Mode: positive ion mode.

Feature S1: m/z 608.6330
INTENSE:
608.632 [C40H82NO2+ precursor]
MODERATE:
268.300 [C18H38N+],590.623 [C40H80NO+ (H2O lost)]
FAINT:
286.311 [C18H40NO+],340.357 [C22H46NO+],591.613
Which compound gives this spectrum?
C40H82NO2+; most likely C40H81NO2 as [M+H]+. No structure assigned. Class: Fatty Acyls. Estimated probability 1.00. tR 8.9 min.
Chance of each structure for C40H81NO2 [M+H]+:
  N-[(2S,3R)-3-hydroxyoctadecan-2-yl]docosanamide, CCCCCCCCCCCCCCCCCCCCCC(=O)NC(C)C(O)CCCCCCCCCCCCCCC 0.30
  CCCCCCCCCCCCCCCCCCCCCC(=O)NC(CO)CCCCCCCCCCCCCCCC (in silico) 0.05
  not listed 0.65

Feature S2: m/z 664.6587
INTENSE:
278.284 [C19H36N+],646.647 [C43H84NO2+ (H2O lost)]
MODERATE:
628.638 [C43H82NO+ (2 H2O lost)],664.658 [C43H86NO3+ precursor]
FAINT:
264.268 [C18H34N+],266.284,296.295 [C19H38NO+],616.637
Annotation?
The ion is C43H86NO3+. Class: Sphingolipids. Estimated probability 1.00. tR 9.0 min.

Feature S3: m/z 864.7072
INTENSE:
864.716 [C55H94NO6+ precursor]
MODERATE:
565.479 [C35H65O5+],577.517 [C37H69O4+],591.496 [C37H67O5+]
FAINT:
337.273 [C21H37O3+],543.440 [C35H59O4+],545.455,549.487,551.504,567.440,569.455,571.470,590.484,593.456 [C39H61O4+],593.514,595.471,597.484,599.504,619.527,621.491,829.681,829.726,847.694
What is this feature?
Tentative: TG 52:8 (C55H90O6, [M+NH4]+). Only the total of carbons and double bonds is known. Compound class: triacylglycerol. tR 9.4 min.

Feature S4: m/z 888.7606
INTENSE:
853.727 [C55H97O6+ (H2O + NH3 lost)],888.763 [C55H102NO7+ precursor]
MODERATE:
575.502 [C37H67O4+],599.504 [C39H67O4+]
FAINT:
261.219,571.473 [C37H63O4+],573.487 [C37H65O4+],597.487,835.717 [C55H95O5+ (2 H2O + NH3 lost)]
Annotation?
C55H102NO7+; most likely C55H98O7 as [M+NH4]+. No structure assigned. Class: Glycerolipids. Estimated probability 0.98. tR 8.9 min.

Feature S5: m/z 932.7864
INTENSE:
615.497 [C39H67O5+],897.752 [C57H101O7+ (H2O + NH3 lost)],932.787 [C57H106NO8+ precursor]
MODERATE:
603.532 [C39H71O4+],773.627 [C48H85O7+]
FAINT:
277.217 [C18H29O2+],491.374 [C30H51O5+],517.426 [C33H57O4+],587.500 [C38H67O4+],613.484,617.518,783.654,845.683 [C52H93O8+ (C5H13N lost)],874.662,879.736,914.774,915.712
Annotation?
Tentative composition C57H106NO8+. tR 8.8 min.

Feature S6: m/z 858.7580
INTENSE:
547.470 [C35H63O4+]
MODERATE:
549.486 [C35H65O4+],575.501 [C37H67O4+],841.689
FAINT:
88.113,184.073,573.486 [C37H65O4+],599.503 [C39H67O4+],601.517 [C39H69O4+],613.476
Identity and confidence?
C54H100NO6+; most likely C54H96O6 as [M+NH4]+. No structure assigned. Class: Glycerolipids. Estimated probability 0.99. tR 9.4 min.

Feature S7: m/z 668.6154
INTENSE:
633.579 [C41H77O4+ (H2O + NH3 lost)]
MODERATE:
339.289 [C21H39O3+],369.336 [C23H45O3+],668.624 [C41H82NO5+ precursor]
FAINT:
651.594
Identity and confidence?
C41H82NO5+; most likely C41H78O5 as [M+NH4]+. No structure assigned. Class: Glycerolipids. Estimated probability 1.00. tR 8.9 min.

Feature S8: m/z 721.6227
INTENSE:
88.113 [C5H14N+],370.354,634.652
MODERATE:
59.064,369.351 [C27H45+],580.539,686.615
FAINT:
184.072,266.283 [C18H36N+],335.221,397.270,451.220,616.635,622.642,704.545,704.580,719.292
Identity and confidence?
The ion is C47H81N2O3+. Another ion of the same compound would help confirm this. Estimated probability 0.93. tR 9.0 min.

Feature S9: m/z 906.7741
INTENSE:
906.765 [C55H104NO8+ precursor]
MODERATE:
577.518 [C37H69O4+],589.482 [C37H65O5+],615.496,747.608,871.737
FAINT:
184.073,277.215 [C18H29O2+],491.371 [C30H51O5+],771.646,853.724,888.766,889.732
What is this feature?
Level 3: C55H100O8 | [M+NH4]+ | TG 52:3;O2 or isomer. Class: triacylglycerol. tR 8.8 min.

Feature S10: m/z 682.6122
INTENSE:
369.351 [C27H45+]
MODERATE:
367.335 [C27H43+],647.575 [C45H75O2+ (H2O + NH3 lost)]
FAINT:
279.232
Which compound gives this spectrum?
The ion is C45H80NO3+. Class: Steroids and steroid derivatives. Estimated probability 1.00. tR 9.3 min.

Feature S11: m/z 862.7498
INTENSE:
827.707 [C53H95O6+ (H2O + NH3 lost)],862.745 [C53H100NO7+ precursor]
MODERATE:
545.455 [C35H61O4+],549.484 [C35H65O4+],571.469,599.501
FAINT:
261.221 [C18H29O+],573.486 [C37H65O4+],809.700 [C53H93O5+ (2 H2O + NH3 lost)]
What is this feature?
C53H100NO7+; most likely C53H96O7 as [M+NH4]+. No structure assigned. Estimated probability 0.94. tR 8.9 min.

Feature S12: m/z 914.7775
INTENSE:
879.740 [C57H99O6+ (H2O + NH3 lost)],914.773 [C57H104NO7+ precursor]
MODERATE:
597.485 [C39H65O4+]
FAINT:
599.502 [C39H67O4+],601.516 [C39H69O4+],603.532 [C39H71O4+],861.726
Best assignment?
C57H104NO7+; most likely C57H100O7 as [M+NH4]+. No structure assigned. Class: Glycerolipids. Estimated probability 0.98. tR 9.1 min.

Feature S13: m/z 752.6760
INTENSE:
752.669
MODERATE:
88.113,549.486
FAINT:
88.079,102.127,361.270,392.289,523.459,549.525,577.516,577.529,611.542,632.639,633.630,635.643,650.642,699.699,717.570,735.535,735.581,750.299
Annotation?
No confident match or formula. tR 8.8 min.

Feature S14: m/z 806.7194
INTENSE:
575.502 [C37H67O4+]
MODERATE:
88.113,184.073 [C9H12O4+•],495.442 [C31H59O4+],549.488 [C35H65O4+],577.518 [C37H69O4+],603.534 [C39H71O4+],702.599
FAINT:
521.455 [C33H61O4+],533.418,547.469 [C35H63O4+],789.652
What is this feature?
The ion is C50H96NO6+. Class: Glycerolipids. Estimated probability 0.98. tR 9.2 min.

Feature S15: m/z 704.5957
INTENSE:
369.351 [C27H45+]
MODERATE:
669.559 [C47H73O2+ (H2O + NH3 lost)]
FAINT:
147.115,161.133,184.072,301.214,367.337 [C27H43+]
Annotation?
[M+NH4]+ of CE 20:5;O, C47H74O3. Estimated probability 0.94. tR 9.0 min.

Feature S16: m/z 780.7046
INTENSE:
577.516 [C37H69O4+]
MODERATE:
88.113,523.470 [C33H63O4+],549.483,721.477,745.617,763.637
FAINT:
102.128,116.145,184.073,475.332,495.442 [C31H59O4+],507.407,521.456 [C33H61O4+],551.501 [C35H67O4+],597.488,640.627 [C40H82NO4+]
Identity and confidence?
Tentative composition C48H94NO6+. tR 9.2 min.

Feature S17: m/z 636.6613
INTENSE:
636.665 [C42H86NO2+ precursor]
MODERATE:
268.299 [C18H38N+],618.655 [C42H84NO+ (H2O lost)]
FAINT:
286.310 [C18H40NO+],368.387 [C24H50NO+]
What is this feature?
The ion is C42H86NO2+. Estimated probability 1.00. tR 9.3 min.

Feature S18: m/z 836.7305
INTENSE:
836.724 [C51H98NO7+ precursor]
MODERATE:
523.473 [C33H63O4+],537.450 [C33H61O5+],549.487 [C35H65O4+],563.465 [C35H63O5+],591.498 [C37H67O5+],819.708 [C51H95O7+ (NH3 lost)]
FAINT:
184.072,279.232 [C18H31O2+],491.406,515.407,517.425,521.457 [C33H61O4+],535.435 [C33H59O5+],551.506,565.483 [C35H65O5+],577.515 [C37H69O4+],597.488,619.524,621.485,653.599,801.696,819.614
Which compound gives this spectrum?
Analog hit: TG 47:1 | [M+NH4]+ | delta +27.9949 | +CO. That gives C51H94O7 ([M+NH4]+). The link is tentative. tR 9.2 min.

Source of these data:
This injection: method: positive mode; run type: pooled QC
Project: Metabolomics Workbench ST000673 - GNPS - Lipidomics in (SIDS) Sudden Infant Death Syndrome
Accession: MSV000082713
